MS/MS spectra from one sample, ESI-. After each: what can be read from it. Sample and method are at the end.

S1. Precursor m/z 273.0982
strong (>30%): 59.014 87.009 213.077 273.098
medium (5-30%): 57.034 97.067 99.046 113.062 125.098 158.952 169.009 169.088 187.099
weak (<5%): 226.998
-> Composition C12H17O7-; not identified further. Retention 0.1 min. Collision energy 30.
Peaks:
  273.098: precursor
  213.077: C10H13O5- (loss of C2H4O2)
  187.099: C9H15O4- (loss of C3H2O3)
  169.088: C9H13O3-
  125.098: C8H13O-
  113.062: C6H9O2-
  87.009: C3H3O3-
  59.014: C2H3O2-
  57.034: C3H5O-

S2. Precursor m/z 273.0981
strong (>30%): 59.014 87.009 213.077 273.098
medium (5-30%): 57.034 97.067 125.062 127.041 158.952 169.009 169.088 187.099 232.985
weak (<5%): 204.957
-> Composition C12H17O7-; not identified further. Retention 0.7 min. Collision energy 30.
Peaks:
  273.098: precursor
  213.077: C10H13O5- (loss of C2H4O2)
  187.099: C9H15O4- (loss of C3H2O3)
  169.088: C9H13O3-
  125.062: C7H9O2-
  97.067: C6H9O-
  87.009: C3H3O3-
  59.014: C2H3O2-
  57.034: C3H5O-

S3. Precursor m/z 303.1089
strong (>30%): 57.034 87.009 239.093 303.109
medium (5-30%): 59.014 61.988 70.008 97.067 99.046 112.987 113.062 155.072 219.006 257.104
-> Composition C13H19O8-; not identified further. Retention 0.9 min. Collision energy 30.
Peaks:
  303.109: precursor
  257.104: C12H17O6- (loss of CH2O2)
  239.093: C12H15O5- (loss of CH2O2 + H2O)
  155.072: C8H11O3-
  97.067: C6H9O-
  87.009: C3H3O3-
  59.014: C2H3O2-
  57.034: C3H5O-

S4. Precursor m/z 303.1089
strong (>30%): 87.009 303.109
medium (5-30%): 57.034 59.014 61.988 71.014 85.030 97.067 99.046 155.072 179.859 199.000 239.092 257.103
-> Composition C13H19O8-; not identified further. Retention 1.7 min. Collision energy 30.
Peaks:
  303.109: precursor
  257.103: C12H17O6- (loss of CH2O2)
  239.092: C12H15O5- (loss of CH2O2 + H2O)
  155.072: C8H11O3-
  97.067: C6H9O-
  87.009: C3H3O3-
  85.030: C4H5O2-
  71.014: C3H3O2-
  59.014: C2H3O2-
  57.034: C3H5O-

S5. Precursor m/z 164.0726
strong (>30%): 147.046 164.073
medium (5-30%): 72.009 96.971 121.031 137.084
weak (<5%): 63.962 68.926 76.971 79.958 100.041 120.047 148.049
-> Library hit: Phenylalanine; C9H11NO2; [M-H]-; NC(Cc1ccccc1)C(=O)O. (Organic acids and derivatives > Carboxylic acids and derivatives). Retention 1.9 min. Collision energy 30.
Peaks:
  164.073: precursor
  147.046: C9H7O2- (loss of NH3)
  121.031: C7H5O2- (loss of C2H5N)
  72.009: C2H2NO2- (loss of C7H8)

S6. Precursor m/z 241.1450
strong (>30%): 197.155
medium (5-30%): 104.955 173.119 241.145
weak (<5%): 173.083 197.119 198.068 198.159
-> Ion C13H21O4-, likely [M-H]- of C13H22O4; structure open. Retention 2.0 min. Collision energy 30.
Peaks:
  241.145: precursor
  197.155: C12H21O2- (loss of CO2)
  173.119: C9H17O3- (loss of C4H4O)

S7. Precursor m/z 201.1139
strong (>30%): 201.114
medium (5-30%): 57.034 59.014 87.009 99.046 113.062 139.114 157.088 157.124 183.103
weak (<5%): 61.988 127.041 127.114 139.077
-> Composition C10H17O4-; not identified further. Retention 2.0 min. Collision energy 30.
Peaks:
  201.114: precursor
  183.103: C10H15O3- (loss of H2O)
  157.124: C9H17O2- (loss of CO2)
  157.088: C8H13O3- (loss of C2H4O)
  139.114: C9H15O- (loss of CH2O3)
  139.077: C8H11O2- (loss of C2H6O2)
  127.114: C8H15O- (loss of C2H2O3)
  127.041: C6H7O3- (loss of C4H10O)
  113.062: C6H9O2- (loss of C4H8O2)
  99.046: C5H7O2-
  87.009: C3H3O3-
  59.014: C2H3O2-
  57.034: C3H5O-

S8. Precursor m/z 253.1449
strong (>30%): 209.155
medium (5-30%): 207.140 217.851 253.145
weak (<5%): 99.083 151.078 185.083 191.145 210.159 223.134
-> Composition C14H21O4-; not identified further. Retention 2.1 min. Collision energy 30.
Peaks:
  253.145: precursor
  209.155: C13H21O2- (loss of CO2)
  207.140: C13H19O2- (loss of CH2O2)

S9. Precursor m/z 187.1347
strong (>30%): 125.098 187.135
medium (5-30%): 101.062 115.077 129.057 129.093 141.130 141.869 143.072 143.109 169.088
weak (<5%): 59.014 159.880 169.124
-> Composition C10H19O3-; not identified further. Retention 2.1 min. Collision energy 30.
Peaks:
  187.135: precursor
  169.124: C10H17O2- (loss of H2O)
  143.109: C8H15O2- (loss of C2H4O)
  143.072: C7H11O3- (loss of C3H8)
  141.130: C9H17O- (loss of CH2O2)
  129.093: C7H13O2- (loss of C3H6O)
  125.098: C8H13O- (loss of C2H6O2)
  115.077: C6H11O2- (loss of C4H8O)
  101.062: C5H9O2- (loss of C5H10O)
  59.014: C2H3O2-

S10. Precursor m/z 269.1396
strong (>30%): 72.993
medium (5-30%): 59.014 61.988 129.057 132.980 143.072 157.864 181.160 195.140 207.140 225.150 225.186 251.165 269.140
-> Ion C14H21O5-, likely [M-H]- of C14H22O5; structure open. Retention 2.1 min. Collision energy 30.
Peaks:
  269.140: precursor
  225.150: C13H21O3- (loss of CO2)
  207.140: C13H19O2- (loss of CH2O3)
  195.140: C12H19O2- (loss of C2H2O3)
  181.160: C12H21O- (loss of C2O4)
  143.072: C7H11O3-
  72.993: C2HO3-
  59.014: C2H3O2-
Possible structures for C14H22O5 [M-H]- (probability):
  O=C(O)C(O)C(C(=O)O)C12CCCCC1CCCC2 (34%)
  not listed (66%)

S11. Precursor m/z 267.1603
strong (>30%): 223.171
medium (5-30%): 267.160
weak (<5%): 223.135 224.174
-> Ion C15H23O4-, likely [M-H]- of C15H24O4; structure open. Retention 2.2 min. Collision energy 30.
Peaks:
  267.160: precursor
  223.171: C14H23O2- (loss of CO2)

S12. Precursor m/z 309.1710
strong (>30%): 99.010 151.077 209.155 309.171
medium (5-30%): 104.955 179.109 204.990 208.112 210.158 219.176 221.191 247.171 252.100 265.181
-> Composition C17H25O5-; not identified further. Retention 2.2 min. Collision energy 30.
Peaks:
  309.171: precursor
  265.181: C16H25O3- (loss of CO2)
  247.171: C16H23O2- (loss of CH2O3)
  221.191: C15H25O- (loss of C2O4)
  219.176: C15H23O- (loss of C2H2O4)
  209.155: C13H21O2-
  179.109: C11H15O2-
  151.077: C9H11O2-
  99.010: C4H3O3-

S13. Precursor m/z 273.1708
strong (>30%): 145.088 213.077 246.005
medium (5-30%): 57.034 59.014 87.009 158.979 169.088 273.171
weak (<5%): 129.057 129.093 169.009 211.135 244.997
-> Composition C14H25O5-; not identified further. Retention 2.2 min. Collision energy 30.
Peaks:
  273.171: precursor
  169.088: C9H13O3-
  145.088: C7H13O3-
  87.009: C3H3O3-
  59.014: C2H3O2-
  57.034: C3H5O-

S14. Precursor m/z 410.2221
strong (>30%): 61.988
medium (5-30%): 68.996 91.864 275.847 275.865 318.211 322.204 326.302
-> Unassigned. Retention 2.2 min. Collision energy 30.

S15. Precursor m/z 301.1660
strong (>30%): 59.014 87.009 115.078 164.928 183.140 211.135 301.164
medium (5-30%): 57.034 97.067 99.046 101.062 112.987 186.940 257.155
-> Composition C15H25O6-; not identified further. Retention 2.2 min. Collision energy 30.
Peaks:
  301.164: precursor
  211.135: C12H19O3- (loss of C3H6O3)
  183.140: C11H19O2-
  115.078: C6H11O2-
  101.062: C5H9O2-
  99.046: C5H7O2-
  97.067: C6H9O-
  87.009: C3H3O3-
  59.014: C2H3O2-
  57.034: C3H5O-

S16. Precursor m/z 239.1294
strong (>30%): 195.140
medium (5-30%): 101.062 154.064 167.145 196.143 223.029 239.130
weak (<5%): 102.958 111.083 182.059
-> Composition C13H19O4-; not identified further. Retention 2.2 min. Collision energy 30.
Peaks:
  239.130: precursor
  195.140: C12H19O2- (loss of CO2)
  167.145: C11H19O- (loss of C2O3)
  154.064: C8H10O3-•
  101.062: C5H9O2-

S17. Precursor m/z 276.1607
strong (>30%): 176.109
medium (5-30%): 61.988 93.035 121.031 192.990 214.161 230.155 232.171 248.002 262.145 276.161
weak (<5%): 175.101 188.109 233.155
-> Ion formula probably C16H22NO3-. Retention 2.2 min. Collision energy 30.
Peaks:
  276.161: precursor
  262.145: C15H20NO3- (loss of CH2)
  232.171: C15H22NO- (loss of CO2)
  230.155: C15H20NO- (loss of CH2O2)
  214.161: C15H20N- (loss of CH2O3)
  188.109: C12H14NO- (loss of C4H8O2)
  176.109: C11H14NO-
  93.035: C6H5O-

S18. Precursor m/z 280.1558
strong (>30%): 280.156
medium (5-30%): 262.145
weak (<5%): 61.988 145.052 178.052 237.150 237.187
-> Composition C15H22NO4-; not identified further. Retention 2.2 min. Collision energy 30.
Peaks:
  280.156: precursor
  262.145: C15H20NO3- (loss of H2O)
  237.150: C14H21O3- (loss of HNCO)
  178.052: C9H8NO3-
  145.052: C6H9O4-

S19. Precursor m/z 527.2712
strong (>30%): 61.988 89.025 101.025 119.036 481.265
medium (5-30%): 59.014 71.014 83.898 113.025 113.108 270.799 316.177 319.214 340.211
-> Composition C23H43O13-; not identified further. Class: Fatty Acyls. Retention 2.3 min. Collision energy 30.
Peaks:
  481.265: C22H41O11- (loss of CH2O2)
  319.214: C16H31O6-
  119.036: C4H7O4-
  113.025: C5H5O3-
  101.025: C4H5O3-
  89.025: C3H5O3-
  71.014: C3H3O2-
  59.014: C2H3O2-

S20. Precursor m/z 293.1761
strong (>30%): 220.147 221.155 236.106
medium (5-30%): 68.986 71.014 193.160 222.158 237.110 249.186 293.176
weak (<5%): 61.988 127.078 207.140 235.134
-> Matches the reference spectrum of 6-Gingerol. Formula C17H26O4, ion [M-H]-, structure CCCCCC(O)CC(=O)CCc1ccc(O)c(OC)c1. Stereochemistry is not determined. (Benzenoids / Phenols). Retention 2.3 min. Collision energy 30.
Peaks:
  293.176: precursor
  236.106: C13H16O4-•
  235.134: C14H19O3- (loss of C3H6O)
  221.155: C14H21O2- (loss of C3H4O2)
  220.147: C14H20O2-•
  207.140: C13H19O2- (loss of C4H6O2)
  193.160: C13H21O-
  71.014: C3H3O2-

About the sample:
Sample origin: Homo sapiens
Instrument: Thermo Q Exactive Orbitrap
Sample: extract: methanol/MTBE/water lipid extraction (upper MTBE phase); material: pancreatic cancer cells; strain: MiaPaCa-2; chromatography: Reversed phase; Cadenza CD-C18 HPLC column (3.0 μm) 2.0 mm i.d. x 150 mm length (Imtakt, CD025)
Study: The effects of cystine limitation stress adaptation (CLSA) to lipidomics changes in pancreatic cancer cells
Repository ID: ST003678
